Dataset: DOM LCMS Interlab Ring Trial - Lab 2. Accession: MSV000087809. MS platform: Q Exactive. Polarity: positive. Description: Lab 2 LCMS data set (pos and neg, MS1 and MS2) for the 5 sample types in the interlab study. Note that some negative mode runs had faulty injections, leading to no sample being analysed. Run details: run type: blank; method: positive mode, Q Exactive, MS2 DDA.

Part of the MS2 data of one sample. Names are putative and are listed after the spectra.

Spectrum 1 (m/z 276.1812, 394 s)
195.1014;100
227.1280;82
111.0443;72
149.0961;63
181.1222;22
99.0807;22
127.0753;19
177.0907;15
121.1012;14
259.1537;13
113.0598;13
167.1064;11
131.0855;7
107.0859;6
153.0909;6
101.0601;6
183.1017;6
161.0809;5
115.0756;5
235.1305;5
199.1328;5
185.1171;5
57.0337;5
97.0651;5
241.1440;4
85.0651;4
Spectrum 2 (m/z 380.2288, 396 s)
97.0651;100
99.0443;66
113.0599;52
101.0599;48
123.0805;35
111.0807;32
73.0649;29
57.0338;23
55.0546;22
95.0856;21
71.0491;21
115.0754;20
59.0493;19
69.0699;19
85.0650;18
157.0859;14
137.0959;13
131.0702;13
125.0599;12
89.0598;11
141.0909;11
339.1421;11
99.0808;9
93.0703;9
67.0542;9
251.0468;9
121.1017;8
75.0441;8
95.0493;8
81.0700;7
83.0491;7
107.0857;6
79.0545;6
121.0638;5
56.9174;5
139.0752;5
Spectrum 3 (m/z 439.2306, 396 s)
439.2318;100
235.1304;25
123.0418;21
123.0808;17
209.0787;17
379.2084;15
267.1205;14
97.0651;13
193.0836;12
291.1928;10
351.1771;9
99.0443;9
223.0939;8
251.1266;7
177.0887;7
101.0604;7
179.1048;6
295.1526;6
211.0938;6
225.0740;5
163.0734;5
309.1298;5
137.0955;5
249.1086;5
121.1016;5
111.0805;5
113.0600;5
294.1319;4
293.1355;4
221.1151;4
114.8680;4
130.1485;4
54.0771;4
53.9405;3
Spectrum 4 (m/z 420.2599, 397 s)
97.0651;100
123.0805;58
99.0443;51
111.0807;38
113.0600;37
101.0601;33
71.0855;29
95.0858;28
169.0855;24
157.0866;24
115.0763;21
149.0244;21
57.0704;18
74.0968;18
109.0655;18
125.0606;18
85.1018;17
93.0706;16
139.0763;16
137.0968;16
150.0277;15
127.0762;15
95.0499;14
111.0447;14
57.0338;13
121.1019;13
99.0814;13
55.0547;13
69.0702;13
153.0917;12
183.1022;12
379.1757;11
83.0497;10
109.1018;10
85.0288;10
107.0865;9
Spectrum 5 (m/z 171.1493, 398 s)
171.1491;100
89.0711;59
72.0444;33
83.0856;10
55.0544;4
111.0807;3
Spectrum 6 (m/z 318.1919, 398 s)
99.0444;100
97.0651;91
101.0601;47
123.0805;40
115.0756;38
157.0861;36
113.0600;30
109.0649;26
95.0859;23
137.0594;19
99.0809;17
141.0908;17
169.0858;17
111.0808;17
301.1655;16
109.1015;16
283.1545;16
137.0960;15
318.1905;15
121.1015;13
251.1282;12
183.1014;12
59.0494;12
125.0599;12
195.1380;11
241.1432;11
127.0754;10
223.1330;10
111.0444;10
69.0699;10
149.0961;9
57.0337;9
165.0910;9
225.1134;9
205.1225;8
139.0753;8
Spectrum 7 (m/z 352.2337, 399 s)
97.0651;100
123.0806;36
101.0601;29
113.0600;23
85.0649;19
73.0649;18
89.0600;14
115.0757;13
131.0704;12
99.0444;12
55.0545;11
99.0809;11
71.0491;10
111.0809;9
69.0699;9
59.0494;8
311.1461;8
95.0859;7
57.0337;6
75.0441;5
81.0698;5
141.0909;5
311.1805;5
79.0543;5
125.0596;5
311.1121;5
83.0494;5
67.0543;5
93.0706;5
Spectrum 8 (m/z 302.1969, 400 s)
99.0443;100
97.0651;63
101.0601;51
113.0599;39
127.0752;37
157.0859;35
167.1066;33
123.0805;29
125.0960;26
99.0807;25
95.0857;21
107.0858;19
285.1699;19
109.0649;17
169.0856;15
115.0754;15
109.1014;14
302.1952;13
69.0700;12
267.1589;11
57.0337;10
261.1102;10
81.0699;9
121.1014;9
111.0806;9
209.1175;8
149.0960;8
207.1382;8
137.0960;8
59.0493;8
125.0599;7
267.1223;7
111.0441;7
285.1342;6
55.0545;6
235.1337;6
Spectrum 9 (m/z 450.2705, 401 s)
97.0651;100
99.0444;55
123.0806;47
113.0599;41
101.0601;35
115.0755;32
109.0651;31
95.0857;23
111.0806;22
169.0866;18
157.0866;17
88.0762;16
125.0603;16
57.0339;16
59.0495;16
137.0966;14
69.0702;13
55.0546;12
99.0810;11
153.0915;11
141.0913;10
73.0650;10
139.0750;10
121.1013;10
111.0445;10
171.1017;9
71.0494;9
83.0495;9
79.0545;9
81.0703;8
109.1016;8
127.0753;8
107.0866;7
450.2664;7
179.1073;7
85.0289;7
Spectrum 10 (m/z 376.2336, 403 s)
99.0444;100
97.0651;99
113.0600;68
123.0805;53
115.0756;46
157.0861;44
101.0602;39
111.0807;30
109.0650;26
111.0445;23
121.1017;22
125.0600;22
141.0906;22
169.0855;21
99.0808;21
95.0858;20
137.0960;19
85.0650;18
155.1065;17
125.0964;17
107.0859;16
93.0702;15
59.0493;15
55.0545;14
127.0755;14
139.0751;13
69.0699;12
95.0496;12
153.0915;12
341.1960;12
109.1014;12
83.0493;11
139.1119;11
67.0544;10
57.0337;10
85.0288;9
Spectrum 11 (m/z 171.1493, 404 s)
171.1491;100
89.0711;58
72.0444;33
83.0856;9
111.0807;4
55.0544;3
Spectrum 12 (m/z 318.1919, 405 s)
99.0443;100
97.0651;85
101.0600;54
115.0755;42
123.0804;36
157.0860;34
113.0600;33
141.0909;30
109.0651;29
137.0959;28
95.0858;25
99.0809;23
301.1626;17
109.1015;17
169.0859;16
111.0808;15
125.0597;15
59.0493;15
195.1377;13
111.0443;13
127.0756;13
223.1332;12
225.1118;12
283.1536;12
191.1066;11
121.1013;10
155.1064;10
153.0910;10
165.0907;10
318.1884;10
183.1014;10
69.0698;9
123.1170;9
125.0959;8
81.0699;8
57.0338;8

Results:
1 (276.1812): Ion formula C13H26NO5+; adduct and structure open. Likely class: Fatty Acyls.
Assigned peaks: 259.1537 C13H23O5+; 241.1440 C13H21O4+; 227.1280 C12H19O4+; 199.1328 C11H19O3+; 195.1014 C11H15O3+; 185.1171 C10H17O3+; 183.1017 C10H15O3+; 181.1222 C11H17O2+; 177.0907 C11H13O2+; 167.1064 C10H15O2+; 161.0809 C7H13O4+; 149.0961 C10H13O+; 131.0855 C10H11+; 127.0753 C7H11O2+; 115.0756 C6H11O2+; 113.0598 C6H9O2+; 111.0443 C6H7O2+; 107.0859 C8H11+; 101.0601 C5H9O2+; 99.0807 C6H11O+; 97.0651 C6H9O+; 85.0651 C5H9O+; 57.0337 C3H5O+
2 (380.2288): C17H34NO8+; most likely C17H30O8 as [M+NH4]+. No structure assigned.
Assigned peaks: 157.0859 C8H13O3+; 141.0909 C8H13O2+; 139.0752 C8H11O2+; 131.0702 C6H11O3+; 125.0599 C7H9O2+; 115.0754 C6H11O2+; 113.0599 C6H9O2+; 111.0807 C7H11O+; 107.0857 C8H11+; 101.0599 C5H9O2+; 99.0808 C6H11O+; 99.0443 C5H7O2+; 97.0651 C6H9O+; 95.0856 C7H11+; 95.0493 C6H7O+; 93.0703 C7H9+; 89.0598 C4H9O2+; 85.0650 C5H9O+; 83.0491 C5H7O+; 81.0700 C6H9+; 79.0545 C6H7+; 75.0441 C3H7O2+; 73.0649 C4H9O+; 71.0491 C4H7O+; 69.0699 C5H9+; 67.0542 C5H7+; 59.0493 C3H7O+; 57.0338 C3H5O+; 55.0546 C4H7+
3 (439.2306): C21H36NaO8+; most likely C21H36O8 as [M+Na]+. No structure assigned.
Possible structures for C21H36O8 [M+Na]+ (probability): 4-O-Methylbotcinolide, CCCCC(O)C=CC(=O)OC1C(C)OC(=O)C(C)C(O)C(C)(OC)C(O)C1C (0.13); CCCCC(O)C=CC(=O)OC1C(C)OC(C)(C(O)C(C)C(=O)OC)C(O)C1C (0.06); none of these (0.81)
Assigned peaks: 439.2318 precursor; 379.2084 C19H32NaO6+; 351.1771 C17H28NaO6+; 295.1526 C14H24NaO5+; 293.1355 C14H22NaO5+; 291.1928 C16H28NaO3+; 267.1205 C12H20NaO5+; 251.1266 C12H20NaO4+; 235.1304 C12H20NaO3+; 225.0740 C9H14NaO5+; 223.0939 C10H16NaO4+; 221.1151 C11H18NaO3+; 211.0938 C9H16NaO4+; 209.0787 C9H14NaO4+; 193.0836 C9H14NaO3+; 179.1048 C9H16NaO2+; 177.0887 C9H14NaO2+; 163.0734 C8H12NaO2+; 123.0418 C5H8NaO2+; 113.0600 C6H9O2+; 111.0805 C7H11O+; 101.0604 C5H9O2+; 99.0443 C5H7O2+; 97.0651 C6H9O+
4 (420.2599): C20H38NO8+; most likely C20H34O8 as [M+NH4]+. No structure assigned.
Assigned peaks: 183.1022 C10H15O3+; 169.0855 C9H13O3+; 157.0866 C8H13O3+; 153.0917 C9H13O2+; 149.0244 C8H5O3+; 139.0763 C8H11O2+; 127.0762 C7H11O2+; 125.0606 C7H9O2+; 115.0763 C6H11O2+; 113.0600 C6H9O2+; 111.0807 C7H11O+; 111.0447 C6H7O2+; 109.1018 C8H13+; 109.0655 C7H9O+; 107.0865 C8H11+; 101.0601 C5H9O2+; 99.0814 C6H11O+; 99.0443 C5H7O2+; 97.0651 C6H9O+; 95.0858 C7H11+; 95.0499 C6H7O+; 93.0706 C7H9+; 85.1018 C6H13+; 85.0288 C4H5O2+; 83.0497 C5H7O+; 71.0855 C5H11+; 69.0702 C5H9+; 57.0704 C4H9+; 57.0338 C3H5O+; 55.0547 C4H7+
5 (171.1493): C9H19N2O+; most likely C9H18N2O as [M+H]+. No structure assigned.
Possible structures for C9H18N2O [M+H]+ (probability): 3-Cyclohexyl-1,1-dimethylurea, CN(C)C(=O)NC1CCCCC1 (0.28); none of these (0.72)
Assigned peaks: 171.1491 precursor; 111.0807 C7H11O+; 89.0711 C3H9N2O+; 83.0856 C6H11+; 72.0444 C3H6NO+; 55.0544 C4H7+
6 (318.1919): Ion formula C15H28NO6+; adduct and structure open.
Assigned peaks: 318.1905 precursor; 301.1655 C15H25O6+; 283.1545 C15H23O5+; 251.1282 C14H19O4+; 241.1432 C13H21O4+; 225.1134 C12H17O4+; 223.1330 C13H19O3+; 205.1225 C13H17O2+; 195.1380 C12H19O2+; 183.1014 C10H15O3+; 169.0858 C9H13O3+; 165.0910 C10H13O2+; 157.0861 C8H13O3+; 149.0961 C10H13O+; 141.0908 C8H13O2+; 139.0753 C8H11O2+; 137.0594 C8H9O2+; 127.0754 C7H11O2+; 125.0599 C7H9O2+; 115.0756 C6H11O2+; 113.0600 C6H9O2+; 111.0808 C7H11O+; 111.0444 C6H7O2+; 109.1015 C8H13+; 109.0649 C7H9O+; 101.0601 C5H9O2+; 99.0809 C6H11O+; 99.0444 C5H7O2+; 97.0651 C6H9O+; 95.0859 C7H11+; 69.0699 C5H9+; 59.0494 C3H7O+; 57.0337 C3H5O+
7 (352.2337): C16H34NO7+; most likely C16H30O7 as [M+NH4]+. No structure assigned. Likely class: Organooxygen compounds.
Assigned peaks: 141.0909 C8H13O2+; 131.0704 C6H11O3+; 125.0596 C7H9O2+; 115.0757 C6H11O2+; 113.0600 C6H9O2+; 111.0809 C7H11O+; 101.0601 C5H9O2+; 99.0809 C6H11O+; 99.0444 C5H7O2+; 97.0651 C6H9O+; 95.0859 C7H11+; 93.0706 C7H9+; 89.0600 C4H9O2+; 85.0649 C5H9O+; 83.0494 C5H7O+; 81.0698 C6H9+; 79.0543 C6H7+; 75.0441 C3H7O2+; 73.0649 C4H9O+; 71.0491 C4H7O+; 69.0699 C5H9+; 67.0543 C5H7+; 59.0494 C3H7O+; 57.0337 C3H5O+; 55.0545 C4H7+
8 (302.1969): Ion formula C15H28NO5+; adduct and structure open.
Assigned peaks: 302.1952 precursor; 285.1699 C15H25O5+; 267.1589 C15H23O4+; 235.1337 C14H19O3+; 209.1175 C12H17O3+; 207.1382 C13H19O2+; 169.0856 C9H13O3+; 167.1066 C10H15O2+; 157.0859 C8H13O3+; 149.0960 C10H13O+; 127.0752 C7H11O2+; 125.0960 C8H13O+; 125.0599 C7H9O2+; 115.0754 C6H11O2+; 113.0599 C6H9O2+; 111.0806 C7H11O+; 111.0441 C6H7O2+; 109.1014 C8H13+; 109.0649 C7H9O+; 107.0858 C8H11+; 101.0601 C5H9O2+; 99.0807 C6H11O+; 99.0443 C5H7O2+; 97.0651 C6H9O+; 95.0857 C7H11+; 81.0699 C6H9+; 69.0700 C5H9+; 59.0493 C3H7O+; 57.0337 C3H5O+; 55.0545 C4H7+
9 (450.2705): C21H40NO9+; most likely C21H36O9 as [M+NH4]+. No structure assigned.
Assigned peaks: 450.2664 precursor; 179.1073 C11H15O2+; 171.1017 C9H15O3+; 169.0866 C9H13O3+; 157.0866 C8H13O3+; 153.0915 C9H13O2+; 141.0913 C8H13O2+; 139.0750 C8H11O2+; 127.0753 C7H11O2+; 125.0603 C7H9O2+; 115.0755 C6H11O2+; 113.0599 C6H9O2+; 111.0806 C7H11O+; 111.0445 C6H7O2+; 109.1016 C8H13+; 109.0651 C7H9O+; 107.0866 C8H11+; 101.0601 C5H9O2+; 99.0810 C6H11O+; 99.0444 C5H7O2+; 97.0651 C6H9O+; 95.0857 C7H11+; 85.0289 C4H5O2+; 83.0495 C5H7O+; 81.0703 C6H9+; 79.0545 C6H7+; 73.0650 C4H9O+; 71.0494 C4H7O+; 69.0702 C5H9+; 59.0495 C3H7O+; 57.0339 C3H5O+; 55.0546 C4H7+
10 (376.2336): C18H34NO7+; most likely C18H30O7 as [M+NH4]+. No structure assigned.
Assigned peaks: 341.1960 C18H29O6+; 169.0855 C9H13O3+; 157.0861 C8H13O3+; 155.1065 C9H15O2+; 153.0915 C9H13O2+; 141.0906 C8H13O2+; 139.1119 C9H15O+; 139.0751 C8H11O2+; 127.0755 C7H11O2+; 125.0964 C8H13O+; 125.0600 C7H9O2+; 115.0756 C6H11O2+; 113.0600 C6H9O2+; 111.0807 C7H11O+; 111.0445 C6H7O2+; 109.1014 C8H13+; 109.0650 C7H9O+; 107.0859 C8H11+; 101.0602 C5H9O2+; 99.0808 C6H11O+; 99.0444 C5H7O2+; 97.0651 C6H9O+; 95.0858 C7H11+; 95.0496 C6H7O+; 93.0702 C7H9+; 85.0650 C5H9O+; 85.0288 C4H5O2+; 83.0493 C5H7O+; 69.0699 C5H9+; 67.0544 C5H7+; 59.0493 C3H7O+; 57.0337 C3H5O+; 55.0545 C4H7+
11 (171.1493): C9H19N2O+; most likely C9H18N2O as [M+H]+. No structure assigned.
Possible structures for C9H18N2O [M+H]+ (probability): 3-Cyclohexyl-1,1-dimethylurea, CN(C)C(=O)NC1CCCCC1 (0.28); none of these (0.72)
Assigned peaks: 171.1491 precursor; 111.0807 C7H11O+; 89.0711 C3H9N2O+; 83.0856 C6H11+; 72.0444 C3H6NO+; 55.0544 C4H7+
12 (318.1919): Ion formula C15H28NO6+; adduct and structure open.
Assigned peaks: 318.1884 precursor; 283.1536 C15H23O5+; 225.1118 C12H17O4+; 223.1332 C13H19O3+; 195.1377 C12H19O2+; 191.1066 C12H15O2+; 183.1014 C10H15O3+; 169.0859 C9H13O3+; 165.0907 C10H13O2+; 157.0860 C8H13O3+; 155.1064 C9H15O2+; 153.0910 C9H13O2+; 141.0909 C8H13O2+; 127.0756 C7H11O2+; 125.0959 C8H13O+; 125.0597 C7H9O2+; 123.1170 C9H15+; 115.0755 C6H11O2+; 113.0600 C6H9O2+; 111.0808 C7H11O+; 111.0443 C6H7O2+; 109.1015 C8H13+; 109.0651 C7H9O+; 101.0600 C5H9O2+; 99.0809 C6H11O+; 99.0443 C5H7O2+; 97.0651 C6H9O+; 95.0858 C7H11+; 81.0699 C6H9+; 69.0698 C5H9+; 59.0493 C3H7O+; 57.0338 C3H5O+
